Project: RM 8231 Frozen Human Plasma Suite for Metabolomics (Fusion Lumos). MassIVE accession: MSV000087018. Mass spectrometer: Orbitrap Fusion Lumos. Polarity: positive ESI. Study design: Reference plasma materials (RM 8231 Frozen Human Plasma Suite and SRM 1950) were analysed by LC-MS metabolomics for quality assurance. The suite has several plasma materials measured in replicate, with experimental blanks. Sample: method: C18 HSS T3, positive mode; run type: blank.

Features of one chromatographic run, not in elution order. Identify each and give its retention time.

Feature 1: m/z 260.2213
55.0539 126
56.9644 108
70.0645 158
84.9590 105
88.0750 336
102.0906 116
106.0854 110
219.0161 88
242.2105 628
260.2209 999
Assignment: Ion formula C14H30NO3+; adduct and structure open. Estimated probability 1.00. tR 8.7 min.
Peak formulas, by exact mass: 55.0539 C4H7+; 242.2105 C14H28NO2+ loss of H2O; 260.2209 C14H30NO3+ (precursor)

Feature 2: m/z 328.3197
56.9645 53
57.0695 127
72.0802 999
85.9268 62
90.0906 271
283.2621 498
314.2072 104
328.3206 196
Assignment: C20H42NO2+; most likely C20H41NO2 as [M+H]+. No structure assigned. Class: Fatty Acyls. Estimated probability 0.96. tR 4.4 min.
Peak formulas, by exact mass: 57.0695 C4H9+; 72.0802 C4H10N+; 90.0906 C4H12NO+; 283.2621 C18H35O2+ loss of C2H7N; 328.3206 C20H42NO2+ (precursor)
Possible structures for C20H41NO2 [M+H]+ (probability): 2-(dimethylamino)ethyl hexadecanoate, CCCCCCCCCCCCCCCC(=O)OCCN(C)C, p=0.16; 1-(dimethylamino)ethyl hexadecanoate, CCCCCCCCCCCCCCCC(=O)OC(C)N(C)C, p=0.09; none of these, p=0.75

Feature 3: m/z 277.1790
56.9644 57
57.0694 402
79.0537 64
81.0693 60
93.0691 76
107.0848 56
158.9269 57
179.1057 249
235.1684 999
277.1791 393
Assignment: Ion formula C17H25O3+; adduct and structure open. Estimated probability 1.00. tR 8.5 min.
Peak formulas, by exact mass: 57.0694 C4H9+; 79.0537 C6H7+ loss of C11H18O3; 81.0693 C6H9+ loss of C11H16O3; 93.0691 C7H9+ loss of C10H16O3; 107.0848 C8H11+ loss of C9H14O3; 179.1057 C11H15O2+ loss of C6H10O; 235.1684 C15H23O2+ loss of C2H2O; 277.1791 C17H25O3+ (precursor)

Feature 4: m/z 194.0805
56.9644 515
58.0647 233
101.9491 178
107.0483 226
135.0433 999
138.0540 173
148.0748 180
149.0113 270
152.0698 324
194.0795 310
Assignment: Ion formula C10H12NO3+; adduct and structure open. Estimated probability 0.99. tR 6.4 min.
Peak formulas, by exact mass: 58.0647 C3H8N+ loss of C7H4O3; 107.0483 C7H7O+ loss of C3H5NO2; 135.0433 C8H7O2+ loss of C2H5NO; 138.0540 C7H8NO2+ loss of C3H4O; 148.0748 C9H10NO+ loss of CH2O2; 152.0698 C8H10NO2+ loss of C2H2O; 194.0795 C10H12NO3+ (precursor)
Possible structures for C10H11NO3 [M+H]+ (probability): N-[(E)-2-(2,5-dihydroxyphenyl)ethenyl]acetamide, CC(=O)NC=Cc1cc(O)ccc1O, p=0.15; N-[(E)-2-(2,5-dihydroxyphenyl)ethenyl]-N-methylformamide, CN(C=O)C=Cc1cc(O)ccc1O, p=0.11; N-acetyldopamine quinone methide, CC(=O)NCC=C1C=CC(=O)C(O)=C1, p=0.06; N-acetyl-alpha-phenylglycine, CC(=O)NC(C(=O)O)c1ccccc1, p=0.04; none of these, p=0.64

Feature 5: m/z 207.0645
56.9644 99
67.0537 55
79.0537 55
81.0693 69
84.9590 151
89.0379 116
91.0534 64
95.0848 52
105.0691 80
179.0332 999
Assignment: C11H11O4+; most likely C11H10O4 as [M+H]+. No structure assigned. Estimated probability 0.94. tR 11.4 min.
Peak formulas, by exact mass: 67.0537 C5H7+ loss of C6H4O4; 79.0537 C6H7+ loss of C5H4O4; 89.0379 C7H5+ loss of C4H6O4; 91.0534 C7H7+ loss of C4H4O4; 105.0691 C8H9+ loss of C3H2O4; 179.0332 C9H7O4+ loss of C2H4

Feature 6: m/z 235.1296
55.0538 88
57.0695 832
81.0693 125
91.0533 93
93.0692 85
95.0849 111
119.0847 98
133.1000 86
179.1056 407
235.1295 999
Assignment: Ion formula C12H20NaO3+; adduct and structure open. Estimated probability 0.94. tR 12.2 min.
Peak formulas, by exact mass: 55.0538 C4H7+ loss of C8H13NaO3; 57.0695 C4H9+ loss of C8H11NaO3; 81.0693 C6H9+ loss of C6H11NaO3; 91.0533 C7H7+ loss of C5H13NaO3; 93.0692 C7H9+ loss of C5H11NaO3; 95.0849 C7H11+ loss of C5H9NaO3; 119.0847 C9H11+ loss of C3H9NaO3; 133.1000 C10H13+ loss of C2H7NaO3; 179.1056 C11H15O2+ loss of CH5NaO; 235.1295 C12H20NaO3+ (precursor)
Possible structures for C12H20O3 [M+Na]+ (probability): Dihydrojasmonic Acid, CCCCCC1C(=O)CCC1CC(=O)O, p=0.28; none of these, p=0.72

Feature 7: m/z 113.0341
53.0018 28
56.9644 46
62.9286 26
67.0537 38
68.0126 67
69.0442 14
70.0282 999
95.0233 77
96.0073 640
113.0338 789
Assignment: C4H5N2O2+; most likely C4H4N2O2 as [M+H]+. No structure assigned. Class: Diazines. Estimated probability 0.98. tR 6.6 min.
Peak formulas, by exact mass: 68.0126 C3H2NO+ loss of CH3NO; 70.0282 C3H4NO+ loss of HNCO; 95.0233 C4H3N2O+ loss of H2O; 96.0073 C4H2NO2+ loss of NH3; 113.0338 C4H5N2O2+ (precursor)
Possible structures for C4H4N2O2 [M+H]+ (probability): Uracil, O=c1cc[nH]c(=O)[nH]1, p=0.41; none of these, p=0.59

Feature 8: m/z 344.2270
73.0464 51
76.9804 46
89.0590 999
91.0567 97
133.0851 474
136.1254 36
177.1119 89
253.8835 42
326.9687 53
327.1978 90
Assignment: [M+NH4]+ of C14H30O8: heptaethylene glycol, OCCOCCOCCOCCOCCOCCOCCO. Class: Organooxygen compounds. Estimated probability 0.93. tR 8.6 min.
Peak formulas, by exact mass: 89.0590 C4H9O2+ (*CCOCCO); 133.0851 C6H13O3+ (*CCOCCOCCO); 177.1119 C8H17O4+ (*CCOCCOCCOCCO)
Possible structures for C14H30O8 [M+NH4]+ (probability): heptaethylene glycol, OCCOCCOCCOCCOCCOCCOCCO, p=0.93; none of these, p=0.07

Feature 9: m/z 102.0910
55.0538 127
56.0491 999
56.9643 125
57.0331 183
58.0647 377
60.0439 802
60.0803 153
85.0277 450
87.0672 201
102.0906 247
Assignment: Ion formula C5H12NO+; adduct and structure open. May be an in-source fragment. Estimated probability 1.00. tR 4.2 min.
Peak formulas, by exact mass: 55.0538 C4H7+ loss of CH5NO; 56.0491 C3H6N+ loss of C2H6O; 57.0331 C3H5O+ loss of C2H7N; 58.0647 C3H8N+ loss of C2H4O; 60.0439 C2H6NO+ loss of C3H6; 60.0803 C3H10N+ loss of C2H2O; 102.0906 C5H12NO+ (precursor)

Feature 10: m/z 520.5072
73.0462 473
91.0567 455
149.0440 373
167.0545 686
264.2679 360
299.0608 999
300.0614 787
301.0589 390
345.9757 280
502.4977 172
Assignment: Fragments are those of a ceramide. Mass fits Cer 18:1;O2/16:0, C34H67NO3, as [M+H-H2O]+. Double-bond positions are not determined. tR 7.3 min.

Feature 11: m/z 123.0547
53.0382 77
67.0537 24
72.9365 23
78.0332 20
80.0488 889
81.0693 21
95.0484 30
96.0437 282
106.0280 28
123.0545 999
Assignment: Putatively Nicotinamide (C6H6N2O, [M+H]+): NC(=O)c1cccnc1. Belongs to Organoheterocyclic compounds / Pyridines and derivatives. tR 3.4 min.
Peak formulas, by exact mass: 53.0382 C4H5+ loss of C2H2N2O; 78.0332 C5H4N+ loss of CH3NO; 80.0488 C5H6N+ loss of HNCO; 96.0437 C5H6NO+ loss of HCN; 106.0280 C6H4NO+ loss of NH3; 123.0545 C6H7N2O+ (precursor)

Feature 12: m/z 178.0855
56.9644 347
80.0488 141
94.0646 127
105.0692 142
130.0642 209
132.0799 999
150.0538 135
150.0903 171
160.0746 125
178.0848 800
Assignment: Ion formula C10H12NO2+; adduct and structure open. Estimated probability 1.00. tR 9.7 min.
Peak formulas, by exact mass: 80.0488 C5H6N+ loss of C5H6O2; 94.0646 C6H8N+ loss of C4H4O2; 105.0692 C8H9+ loss of C2H3NO2; 130.0642 C9H8N+ loss of CH4O2; 132.0799 C9H10N+ loss of CH2O2; 150.0538 C8H8NO2+ loss of C2H4; 150.0903 C9H12NO+ loss of CO; 160.0746 C10H10NO+ loss of H2O; 178.0848 C10H12NO2+ (precursor)

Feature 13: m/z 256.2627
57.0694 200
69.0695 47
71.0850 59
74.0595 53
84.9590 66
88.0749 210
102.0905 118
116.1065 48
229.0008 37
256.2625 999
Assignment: [M+H]+, C16H33NO, CCCCCCCCCCCCCCCC(N)=O, Palmitamide [level 2] Chain, branch and double-bond positions are not determined. Belongs to Fatty Acyls. tR 6.7 min.
Peak formulas, by exact mass: 57.0694 C4H9+ loss of C12H25NO; 69.0695 C5H9+ loss of C11H25NO; 71.0850 C5H11+ loss of C11H23NO; 74.0595 C3H8NO+ loss of C13H26; 88.0749 C4H10NO+ loss of C12H24; 102.0905 C5H12NO+ loss of C11H22; 116.1065 C6H14NO+ loss of C10H20; 256.2625 C16H34NO+ (precursor)

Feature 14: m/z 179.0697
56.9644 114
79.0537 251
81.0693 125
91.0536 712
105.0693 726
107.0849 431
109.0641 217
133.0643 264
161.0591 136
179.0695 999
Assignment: Ion formula C10H11O3+; adduct and structure open. Estimated probability 1.00. tR 8.9 min.
Peak formulas, by exact mass: 79.0537 C6H7+ loss of C4H4O3; 81.0693 C6H9+ loss of C4H2O3; 91.0536 C7H7+ loss of C3H4O3; 105.0693 C8H9+ loss of C2H2O3; 107.0849 C8H11+ loss of C2O3; 109.0641 C7H9O+ loss of C3H2O2; 133.0643 C9H9O+ loss of CH2O2; 161.0591 C10H9O2+ loss of H2O; 179.0695 C10H11O3+ (precursor)

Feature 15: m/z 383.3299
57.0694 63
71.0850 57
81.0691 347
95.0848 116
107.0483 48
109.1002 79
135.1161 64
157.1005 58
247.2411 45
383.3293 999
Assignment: Ion formula C27H43O+; adduct and structure open. Class: Steroids and steroid derivatives. Estimated probability 1.00. tR 6.2 min.
Peak formulas, by exact mass: 57.0694 C4H9+; 71.0850 C5H11+; 81.0691 C6H9+; 95.0848 C7H11+; 107.0483 C7H7O+; 109.1002 C8H13+; 135.1161 C10H15+; 157.1005 C12H13+; 247.2411 C18H31+ loss of C9H12O; 383.3293 C27H43O+ (precursor)
Possible structures for C27H42O [M+H]+ (probability): CC(C)CCCC(C)C1CCC2C3CCC4=CC(=O)C=CC4(C)C3CCC12C, p=0.15; 3,5-cholestadien-7-one, CC(C)CCCC(C)C1CCC2C3C(=O)C=C4C=CCCC4(C)C3CCC12C, p=0.11; none of these, p=0.74

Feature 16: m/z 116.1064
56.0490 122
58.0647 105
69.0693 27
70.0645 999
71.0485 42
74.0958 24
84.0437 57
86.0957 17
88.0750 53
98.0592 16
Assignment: Ion formula C6H14NO+; adduct and structure open. Estimated probability 1.00. tR 12.0 min.
Peak formulas, by exact mass: 56.0490 C3H6N+ loss of C3H8O; 58.0647 C3H8N+ loss of C3H6O; 70.0645 C4H8N+ loss of C2H6O; 71.0485 C4H7O+ loss of C2H7N; 88.0750 C4H10NO+ loss of C2H4

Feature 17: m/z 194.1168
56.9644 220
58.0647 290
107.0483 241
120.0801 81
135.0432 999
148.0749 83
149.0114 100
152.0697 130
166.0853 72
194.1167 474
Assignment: Ion formula C11H16NO2+; adduct and structure open. Estimated probability 1.00. tR 3.8 min.
Peak formulas, by exact mass: 58.0647 C3H8N+ loss of C8H8O2; 107.0483 C7H7O+ loss of C4H9NO; 120.0801 C8H10N+ loss of C3H6O2; 135.0432 C8H7O2+ loss of C3H9N; 148.0749 C9H10NO+ loss of C2H6O; 152.0697 C8H10NO2+ loss of C3H6; 166.0853 C9H12NO2+ loss of C2H4; 194.1167 C11H16NO2+ (precursor)
Possible structures for C11H17NO3 [M+H-H2O]+ (probability): isoproterenol, CC(C)NCC(O)c1ccc(O)c(O)c1, p=0.46; none of these, p=0.54

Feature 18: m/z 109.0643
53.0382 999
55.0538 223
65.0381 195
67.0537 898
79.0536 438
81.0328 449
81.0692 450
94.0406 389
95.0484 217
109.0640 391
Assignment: Ion formula C7H9O+; adduct and structure open. Estimated probability 1.00. tR 4.9 min.
Peak formulas, by exact mass: 53.0382 C4H5+ loss of C3H4O; 55.0538 C4H7+ loss of C3H2O; 65.0381 C5H5+ loss of C2H4O; 67.0537 C5H7+ loss of C2H2O; 79.0536 C6H7+ loss of CH2O; 81.0328 C5H5O+ loss of C2H4; 81.0692 C6H9+ loss of CO; 94.0406 C6H6O+•; 95.0484 C6H7O+ loss of CH2; 109.0640 C7H9O+ (precursor)

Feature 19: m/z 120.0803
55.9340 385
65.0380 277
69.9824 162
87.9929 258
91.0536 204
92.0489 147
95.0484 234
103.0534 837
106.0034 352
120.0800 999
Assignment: Ion formula C8H10N+; adduct and structure open. Estimated probability 0.99. tR 4.4 min.
Peak formulas, by exact mass: 65.0380 C5H5+ loss of C3H5N; 91.0536 C7H7+ loss of CH3N; 92.0489 C6H6N+ loss of C2H4; 103.0534 C8H7+ loss of NH3; 120.0800 C8H10N+ (precursor)

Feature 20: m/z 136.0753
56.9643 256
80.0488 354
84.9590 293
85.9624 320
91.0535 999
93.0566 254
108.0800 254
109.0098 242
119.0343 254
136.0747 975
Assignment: Ion formula C8H10NO+; adduct and structure open. Estimated probability 0.98. tR 3.7 min.
Peak formulas, by exact mass: 80.0488 C5H6N+ loss of C3H4O; 91.0535 C7H7+ loss of CH3NO; 108.0800 C7H10N+ loss of CO; 136.0747 C8H10NO+ (precursor)

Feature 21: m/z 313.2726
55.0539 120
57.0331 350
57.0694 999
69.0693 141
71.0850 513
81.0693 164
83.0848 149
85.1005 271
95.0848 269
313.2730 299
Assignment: Ion formula C19H37O3+; adduct and structure open. Class: Glycerolipids. Estimated probability 1.00. tR 3.4 min.
Peak formulas, by exact mass: 55.0539 C4H7+; 57.0331 C3H5O+; 57.0694 C4H9+; 69.0693 C5H9+; 71.0850 C5H11+; 81.0693 C6H9+; 83.0848 C6H11+; 85.1005 C6H13+; 95.0848 C7H11+; 313.2730 C19H37O3+ (precursor)

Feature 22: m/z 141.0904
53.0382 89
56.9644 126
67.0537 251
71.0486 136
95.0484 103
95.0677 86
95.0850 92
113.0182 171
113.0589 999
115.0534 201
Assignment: C8H13O2+; most likely C8H12O2 as [M+H]+. No structure assigned. Estimated probability 0.91. tR 10.3 min.
Peak formulas, by exact mass: 53.0382 C4H5+ loss of C4H8O2; 67.0537 C5H7+ loss of C3H6O2; 71.0486 C4H7O+ loss of C4H6O; 95.0484 C6H7O+ loss of C2H6O; 95.0850 C7H11+ loss of CH2O2; 113.0589 C6H9O2+ loss of C2H4
Possible structures for C8H12O2 [M+H]+ (probability): 3-Ethoxy-2-cyclohexen-1-one, CCOC1=CC(=O)CCC1, p=0.10; ethyl hex-5-ynoate, C#CCCCC(=O)OCC, p=0.04; none of these, p=0.86

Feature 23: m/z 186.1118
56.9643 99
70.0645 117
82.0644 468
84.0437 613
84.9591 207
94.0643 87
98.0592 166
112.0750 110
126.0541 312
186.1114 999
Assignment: Ion formula C9H16NO3+; adduct and structure open. Estimated probability 0.99. tR 5.0 min.
Peak formulas, by exact mass: 70.0645 C4H8N+ loss of C5H8O3; 82.0644 C5H8N+ loss of C4H8O3; 84.0437 C4H6NO+ loss of C5H10O2; 94.0643 C6H8N+ loss of C3H8O3; 98.0592 C5H8NO+ loss of C4H8O2; 112.0750 C6H10NO+ loss of C3H6O2; 126.0541 C6H8NO2+ loss of C3H8O; 186.1114 C9H16NO3+ (precursor)

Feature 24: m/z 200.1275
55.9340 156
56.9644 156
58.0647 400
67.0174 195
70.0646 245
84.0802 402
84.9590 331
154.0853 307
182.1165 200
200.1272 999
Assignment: Ion formula C10H18NO3+; adduct and structure open. Estimated probability 0.99. tR 4.3 min.
Peak formulas, by exact mass: 58.0647 C3H8N+ loss of C7H10O3; 67.0174 C4H3O+ loss of C6H15NO2; 70.0646 C4H8N+ loss of C6H10O3; 84.0802 C5H10N+ loss of C5H8O3; 154.0853 C8H12NO2+ loss of C2H6O; 182.1165 C10H16NO2+ loss of H2O; 200.1272 C10H18NO3+ (precursor)

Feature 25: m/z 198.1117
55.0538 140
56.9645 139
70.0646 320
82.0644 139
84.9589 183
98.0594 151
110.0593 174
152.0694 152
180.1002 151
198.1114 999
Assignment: Ion formula C10H16NO3+; adduct and structure open. Estimated probability 1.00. tR 5.5 min.
Peak formulas, by exact mass: 55.0538 C4H7+ loss of C6H9NO3; 70.0646 C4H8N+ loss of C6H8O3; 82.0644 C5H8N+ loss of C5H8O3; 98.0594 C5H8NO+ loss of C5H8O2; 110.0593 C6H8NO+ loss of C4H8O2; 152.0694 C8H10NO2+ loss of C2H6O; 180.1002 C10H14NO2+ loss of H2O; 198.1114 C10H16NO3+ (precursor)

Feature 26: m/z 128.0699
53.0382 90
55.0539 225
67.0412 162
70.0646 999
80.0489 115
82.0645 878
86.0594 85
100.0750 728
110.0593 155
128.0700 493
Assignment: Ion formula C6H10NO2+; adduct and structure open. Estimated probability 0.99. tR 4.4 min.
Peak formulas, by exact mass: 53.0382 C4H5+ loss of C2H5NO2; 55.0539 C4H7+ loss of C2H3NO2; 70.0646 C4H8N+ loss of C2H2O2; 80.0489 C5H6N+ loss of CH4O2; 82.0645 C5H8N+ loss of CH2O2; 86.0594 C4H8NO+ loss of C2H2O; 100.0750 C5H10NO+ loss of CO; 110.0593 C6H8NO+ loss of H2O; 128.0700 C6H10NO2+ (precursor)

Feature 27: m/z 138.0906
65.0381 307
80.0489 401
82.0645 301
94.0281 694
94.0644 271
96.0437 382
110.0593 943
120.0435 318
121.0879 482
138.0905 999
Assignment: Ion formula C8H12NO+; adduct and structure open. Estimated probability 0.95. tR 8.2 min.
Peak formulas, by exact mass: 65.0381 C5H5+ loss of C3H7NO; 80.0489 C5H6N+ loss of C3H6O; 82.0645 C5H8N+ loss of C3H4O; 94.0281 C5H4NO+ loss of C3H8; 94.0644 C6H8N+ loss of C2H4O; 96.0437 C5H6NO+ loss of C3H6; 110.0593 C6H8NO+ loss of C2H4; 121.0879 C8H11N+•; 138.0905 C8H12NO+ (precursor)
